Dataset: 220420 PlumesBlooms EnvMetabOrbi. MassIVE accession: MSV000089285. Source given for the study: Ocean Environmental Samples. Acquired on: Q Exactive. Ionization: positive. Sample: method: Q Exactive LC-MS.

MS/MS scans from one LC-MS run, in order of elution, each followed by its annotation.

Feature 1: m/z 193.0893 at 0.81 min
strong (>30%): 131.0703 [C6H11O3+]
medium (5-30%): 103.0390 [C4H7O3+] 113.0597 [C6H9O2+]
weak (<5%): 99.0441 [C5H7O2+]
ID: Likely formula C8H17O3S ([M]+, ion C8H17O3S+).
Possible structures for C8H17O3S [M]+ (probability): 0.14 COC(=O)CC(O)CC[S+](C)C (in silico) | 0.86 something else

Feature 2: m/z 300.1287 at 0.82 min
strong (>30%): 89.0598 [C4H9O2+] 133.0859 [C6H13O3+] 283.1751
medium (5-30%): 229.0707 [C10H13O6+] 127.0390 [C6H7O3+] 177.1122 [C8H17O4+] 133.0495 [C5H9O4+] 85.0285 [C4H5O2+] 265.0917 [C10H17O8+] 115.0390 [C5H7O3+] 97.0284 [C5H5O2+] 300.1303 [C10H22NO9+ (precursor)] 103.0390 [C4H7O3+] 191.0550 [C7H11O6+] 139.0390 [C7H7O3+] 155.0340 [C7H7O4+] 151.0389 [C8H7O3+] 169.0496 [C8H9O4+] 173.0447 [C7H9O5+] 211.0605 [C10H11O5+]
weak (<5%): 195.1223 [C8H19O5+] 199.0598 [C9H11O5+]
ID: Likely formula C10H18O9 ([M+NH4]+, ion C10H22NO9+).

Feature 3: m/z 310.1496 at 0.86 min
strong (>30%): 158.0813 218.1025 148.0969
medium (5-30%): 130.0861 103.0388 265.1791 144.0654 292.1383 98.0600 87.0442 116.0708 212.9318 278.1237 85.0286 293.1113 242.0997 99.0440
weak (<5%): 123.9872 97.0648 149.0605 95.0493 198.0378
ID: Unknown.

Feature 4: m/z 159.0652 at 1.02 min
strong (>30%): 119.0340 [C4H7O4+] 101.0234 [C4H5O3+] 159.0655 [C7H11O4+ (precursor)] 99.0441 [C5H7O2+] 128.9508
medium (5-30%): 97.0285 [C5H5O2+] 127.0390 [C6H7O3+] 85.0285 [C4H5O2+] 100.0757 81.0337 [C5H5O+] 117.0546 [C5H9O3+] 135.9455 113.0597 [C6H9O2+] 106.9920 146.9613 107.9506 125.0028 90.9477 109.0285 [C6H5O2+] 87.0077 [C3H3O3+] 111.0440 [C6H7O2+] 85.0650 [C5H9O+]
ID: Ion formula C7H11O4+; adduct and structure open. Possibly formed in the source.

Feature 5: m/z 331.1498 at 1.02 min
strong (>30%): 331.1500 [C14H23N2O7+ (precursor)]
medium (5-30%): 316.1268 [C13H20N2O7+•] 256.1055 [C11H16N2O5+•] 257.1131 [C11H17N2O5+] 285.1083 [C12H17N2O6+]
weak (<5%): 209.0924 [C10H13N2O3+] 284.1000 [C12H16N2O6+•] 129.1024 [C6H13N2O+] 168.0650 [C8H10NO3+] 225.0864 [C10H13N2O4+] 295.1269 84.0806 [C5H10N+] 313.1409 235.1069 [C12H15N2O3+] 223.1074 [C11H15N2O3+] 197.0922 [C9H13N2O3+] 110.0598 [C6H8NO+] 152.0706 [C8H10NO2+] 296.0783 268.0801 90.0551 [C3H8NO2+] 196.0835
ID: Likely formula C14H22N2O7 ([M+H]+, ion C14H23N2O7+). Likely class: Carboxylic acids and derivatives.
